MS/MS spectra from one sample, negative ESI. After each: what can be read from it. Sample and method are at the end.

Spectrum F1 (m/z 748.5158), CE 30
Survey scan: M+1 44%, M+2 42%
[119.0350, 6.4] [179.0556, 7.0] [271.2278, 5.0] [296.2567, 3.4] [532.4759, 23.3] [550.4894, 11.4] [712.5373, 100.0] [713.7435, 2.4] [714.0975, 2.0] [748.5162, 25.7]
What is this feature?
Likely formula C40H75NO9 ([M+Cl]-, ion C40H75ClNO9-). Class: Sphingolipids. (p = 0.97). RT 626 s.
Peaks: 119.0350 C4H7O4- | 179.0556 C6H11O6- | 271.2278 C16H31O3- | 532.4759 C36H65Cl-• | 712.5373 C40H74NO9- (HCl lost) | 748.5162 C40H75ClNO9- (precursor)

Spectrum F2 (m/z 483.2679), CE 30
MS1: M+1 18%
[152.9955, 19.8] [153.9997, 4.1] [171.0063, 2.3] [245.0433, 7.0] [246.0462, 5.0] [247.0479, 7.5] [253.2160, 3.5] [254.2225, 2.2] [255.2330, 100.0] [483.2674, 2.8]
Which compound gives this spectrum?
No confident match or formula. RT 459 s.

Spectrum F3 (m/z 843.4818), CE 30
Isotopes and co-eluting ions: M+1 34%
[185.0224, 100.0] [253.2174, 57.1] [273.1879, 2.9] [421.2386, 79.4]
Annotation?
Composition C40H77O14P2-; not identified further. This ion alone may not settle the call. (p = 0.91). RT 478 s.
Peaks: 185.0224 C4H10O6P- | 253.2174 C16H29O2- | 421.2386 C27H33O4-

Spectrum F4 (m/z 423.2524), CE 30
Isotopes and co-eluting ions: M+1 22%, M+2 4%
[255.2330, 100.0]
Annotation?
Likely formula C20H41O7P ([M-H]-, ion C20H40O7P-). (p = 0.97). RT 507 s.
Peaks: 255.2330 C16H31O2-
Structure candidates for C20H41O7P [M-H]-, most likely first: CCCCCCCCCCCCCCCC(=O)OCC(O)COP(=O)(O)OC: 0.46 | CCCCCCCCCCCCCCCC(=O)OC(CO)COP(=O)(O)OC (in silico): 0.04 | none of these: 0.50

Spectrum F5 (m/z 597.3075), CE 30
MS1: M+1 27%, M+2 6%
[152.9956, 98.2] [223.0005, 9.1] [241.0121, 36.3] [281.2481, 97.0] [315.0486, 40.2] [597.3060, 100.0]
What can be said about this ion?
Fragments are those of a lysophosphatidylinositol. Mass fits LPI 18:1, C27H51O12P, as [M-H]-. RT 469 s.
Peaks: 152.9956 C3H6O5P- | 223.0005 C6H8O7P- | 241.0121 C6H10O8P- | 281.2481 C18H33O2- | 315.0486 C9H16O10P- | 597.3060 C27H50O12P- (precursor)

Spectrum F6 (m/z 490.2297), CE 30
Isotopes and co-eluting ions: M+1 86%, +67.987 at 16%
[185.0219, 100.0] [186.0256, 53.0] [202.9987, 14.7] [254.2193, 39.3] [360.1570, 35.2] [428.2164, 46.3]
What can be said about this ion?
No annotation. RT 497 s.

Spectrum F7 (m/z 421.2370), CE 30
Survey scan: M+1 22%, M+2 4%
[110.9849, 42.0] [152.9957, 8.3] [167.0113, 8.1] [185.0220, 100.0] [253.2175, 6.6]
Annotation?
Composition C20H38O7P-; not identified further. (p = 0.93). RT 486 s.
Peaks: 110.9849 CH4O4P- | 152.9957 C3H6O5P- | 167.0113 C4H8O5P- | 185.0220 C4H10O6P- | 253.2175 C16H29O2-

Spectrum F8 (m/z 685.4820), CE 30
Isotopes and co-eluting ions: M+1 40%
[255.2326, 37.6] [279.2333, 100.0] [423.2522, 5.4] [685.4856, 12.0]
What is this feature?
Likely formula C38H71O8P ([M-H]-, ion C38H70O8P-). (p = 0.98). RT 597 s.
Peaks: 255.2326 C16H31O2- | 279.2333 C18H31O2- | 423.2522 C20H40O7P- | 685.4856 C38H70O8P- (precursor)
Structure candidates for C38H71O8P [M-H]-, most likely first: CCCCCC=CCC=CCCCCCCCC(=O)OCC(COP(=O)(O)OC)OC(=O)CCCCCCCCCCCCCCC (in silico): 0.13 | CCCCCCC=CCCCCCCCC(=O)OCC(COP(=O)(O)OC)OC(=O)CCCCCCCC=CCCCCCCCC: 0.11 | CCCCCCCC=CCCCCCCCC(=O)OCC(COP(=O)(O)OC)OC(=O)CCCCCCCC=CCCCCCCC: 0.04 | none of these: 0.72

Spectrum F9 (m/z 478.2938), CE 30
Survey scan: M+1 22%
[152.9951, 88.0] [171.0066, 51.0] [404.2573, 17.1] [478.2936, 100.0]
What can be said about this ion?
Composition C23H45NO7P-; not identified further. (p = 0.98). RT 474 s.
Peaks: 152.9951 C3H6O5P- | 171.0066 C3H8O6P- | 404.2573 C20H39NO5P- (C3H6O2 lost) | 478.2936 C23H45NO7P- (precursor)

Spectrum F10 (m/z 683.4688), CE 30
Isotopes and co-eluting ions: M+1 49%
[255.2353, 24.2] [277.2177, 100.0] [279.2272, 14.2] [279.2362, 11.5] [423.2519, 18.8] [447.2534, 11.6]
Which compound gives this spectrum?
Likely formula C38H69O8P ([M-H]-, ion C38H68O8P-). Class: Glycerophospholipids. (p = 0.96). RT 574 s.
Peaks: 277.2177 C18H29O2- | 423.2519 C20H40O7P- | 447.2534 C22H40O7P-
Structure candidates for C38H69O8P [M-H]-, most likely first: CCCCCC=CCC=CCC=CCCCCC(=O)OC(COC(=O)CCCCCCCCCCCCCCC)COP(=O)(O)OC (in silico): 0.10 | CCC=CCC=CCC=CCCCCCCCC(=O)OCC(COP(=O)(O)OC)OC(=O)CCCCCCCCCCCCCCC (in silico): 0.07 | none of these: 0.83

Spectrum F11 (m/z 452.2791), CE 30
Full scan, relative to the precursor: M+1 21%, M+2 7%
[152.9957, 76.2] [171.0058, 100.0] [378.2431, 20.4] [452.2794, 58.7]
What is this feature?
Composition C21H43NO7P-; not identified further. Class: Glycerophospholipids. (p = 1.00). RT 459 s.
Peaks: 152.9957 C3H6O5P- | 171.0058 C3H8O6P- | 452.2794 C21H43NO7P- (precursor)

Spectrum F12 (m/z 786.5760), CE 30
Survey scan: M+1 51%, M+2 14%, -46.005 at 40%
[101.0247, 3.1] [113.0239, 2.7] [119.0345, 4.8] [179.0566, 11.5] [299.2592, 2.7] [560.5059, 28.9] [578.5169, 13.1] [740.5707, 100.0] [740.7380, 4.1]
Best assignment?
Composition C43H80NO11-; not identified further. (p = 1.00). RT 512 s.
Peaks: 119.0345 C4H7O4- | 179.0566 C6H11O6- | 560.5059 C36H66NO3- | 578.5169 C36H68NO4- | 740.5707 C42H78NO9- (CH2O2 lost)

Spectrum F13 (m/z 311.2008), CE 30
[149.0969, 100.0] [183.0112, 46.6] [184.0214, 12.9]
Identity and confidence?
Likely formula C21H28O2 ([M-H]-, ion C21H27O2-). (p = 1.00). RT 580 s.
Peaks: 149.0969 C10H13O-
Structure candidates for C21H28O2 [M-H]-, most likely first: 4-tert-butyl-2-[(5-tert-butyl-2-hydroxyphenyl)methyl]phenol, CC(C)(C)c1ccc(O)c(Cc2cc(C(C)(C)C)ccc2O)c1: 0.11 | Cc1ccc(C(C)C)c(O)c1Cc1c(C)ccc(C(C)C)c1O: 0.09 | 2-tert-butyl-6-[(3-tert-butyl-2-hydroxyphenyl)methyl]phenol, CC(C)(C)c1cccc(Cc2cccc(C(C)(C)C)c2O)c1O: 0.05 | 4-butan-2-yl-2-[(5-butan-2-yl-2-hydroxyphenyl)methyl]phenol, CCC(C)c1ccc(O)c(Cc2cc(C(C)CC)ccc2O)c1: 0.04 | Cc1cc(Cc2cc(C)c(C(C)C)cc2O)c(O)cc1C(C)C: 0.03 | none of these: 0.68

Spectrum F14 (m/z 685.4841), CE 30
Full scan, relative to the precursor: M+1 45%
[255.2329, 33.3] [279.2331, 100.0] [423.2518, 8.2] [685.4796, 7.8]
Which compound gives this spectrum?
Likely formula C38H71O8P ([M-H]-, ion C38H70O8P-). (p = 0.98). RT 649 s.
Peaks: 255.2329 C16H31O2- | 279.2331 C18H31O2- | 423.2518 C20H40O7P- | 685.4796 C38H70O8P- (precursor)
Structure candidates for C38H71O8P [M-H]-, most likely first: CCCCCC=CCC=CCCCCCCCC(=O)OCC(COP(=O)(O)OC)OC(=O)CCCCCCCCCCCCCCC (in silico): 0.13 | CCCCCCC=CCCCCCCCC(=O)OCC(COP(=O)(O)OC)OC(=O)CCCCCCCC=CCCCCCCCC: 0.11 | CCCCCCCC=CCCCCCCCC(=O)OCC(COP(=O)(O)OC)OC(=O)CCCCCCCC=CCCCCCCC: 0.04 | none of these: 0.72

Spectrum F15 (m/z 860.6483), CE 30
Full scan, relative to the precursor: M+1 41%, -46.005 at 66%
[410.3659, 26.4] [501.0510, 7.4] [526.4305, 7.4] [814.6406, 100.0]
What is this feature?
Composition C47H90NO12-; not identified further. (p = 0.94). RT 642 s.
Peaks: 814.6406 C46H88NO10- (CH2O2 lost)

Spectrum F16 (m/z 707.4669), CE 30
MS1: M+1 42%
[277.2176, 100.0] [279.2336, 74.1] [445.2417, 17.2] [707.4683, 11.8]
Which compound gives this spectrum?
Likely formula C40H69O8P ([M-H]-, ion C40H68O8P-). (p = 0.98). RT 520 s.
Peaks: 277.2176 C18H29O2- | 279.2336 C18H31O2- | 707.4683 C40H68O8P- (precursor)
Structure candidates for C40H69O8P [M-H]-, most likely first: CCCCCC=CCC=CCC=CCCCCC(=O)OCC(COP(=O)(O)OC)OC(=O)CCCCCCCC=CCC=CCCCCC (in silico): 0.16 | none of these: 0.84

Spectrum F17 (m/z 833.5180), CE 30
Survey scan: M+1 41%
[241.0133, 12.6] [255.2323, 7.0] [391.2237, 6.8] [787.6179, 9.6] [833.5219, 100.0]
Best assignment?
Likely formula C43H79O13P ([M-H]-, ion C43H78O13P-). Class: Glycerophospholipids. (p = 0.92). RT 610 s.
Peaks: 255.2323 C16H31O2- | 391.2237 C19H36O6P- | 833.5219 C43H78O13P- (precursor)

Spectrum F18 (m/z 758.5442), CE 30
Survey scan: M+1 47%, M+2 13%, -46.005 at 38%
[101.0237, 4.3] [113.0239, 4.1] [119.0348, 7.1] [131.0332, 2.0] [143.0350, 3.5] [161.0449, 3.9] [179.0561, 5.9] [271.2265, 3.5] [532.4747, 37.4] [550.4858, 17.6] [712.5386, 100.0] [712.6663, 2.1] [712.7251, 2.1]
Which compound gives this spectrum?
Composition C41H76NO11-; not identified further. (p = 1.00). RT 626 s.
Peaks: 101.0237 C4H5O3- | 113.0239 C5H5O3- | 119.0348 C4H7O4- | 179.0561 C6H11O6- | 532.4747 C34H62NO3- | 550.4858 C34H64NO4- | 712.5386 C40H74NO9- (CH2O2 lost)

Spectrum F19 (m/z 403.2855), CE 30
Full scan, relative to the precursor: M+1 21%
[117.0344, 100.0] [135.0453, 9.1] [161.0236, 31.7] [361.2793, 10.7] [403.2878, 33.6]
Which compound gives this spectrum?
Likely formula C25H40O4 ([M-H]-, ion C25H39O4-). (p = 0.99). RT 491 s.
Peaks: 117.0344 C8H5O- | 135.0453 C8H7O2- | 161.0236 C9H5O3- | 403.2878 C25H39O4- (precursor)
Structure candidates for C25H40O4 [M-H]-, most likely first: bis(2-ethylhexyl) 2-phenylpropanedioate, CCCCC(CC)COC(=O)C(C(=O)OCC(CC)CCCC)c1ccccc1: 0.12 | hexadecyl 3-(3,5-dihydroxyphenyl)prop-2-enoate, CCCCCCCCCCCCCCCCOC(=O)C=Cc1cc(O)cc(O)c1: 0.10 | none of these: 0.78

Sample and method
Source: Ipomoea batatas
Acquired on: Shimadzu LCMS-9030
Preparation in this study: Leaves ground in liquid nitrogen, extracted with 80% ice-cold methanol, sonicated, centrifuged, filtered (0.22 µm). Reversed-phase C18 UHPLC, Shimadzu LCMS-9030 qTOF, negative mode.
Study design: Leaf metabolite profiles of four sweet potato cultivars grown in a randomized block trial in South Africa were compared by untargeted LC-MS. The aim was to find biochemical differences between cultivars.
Strain: Blesbok
Extract: 80% methanol
Material: leaves
Method: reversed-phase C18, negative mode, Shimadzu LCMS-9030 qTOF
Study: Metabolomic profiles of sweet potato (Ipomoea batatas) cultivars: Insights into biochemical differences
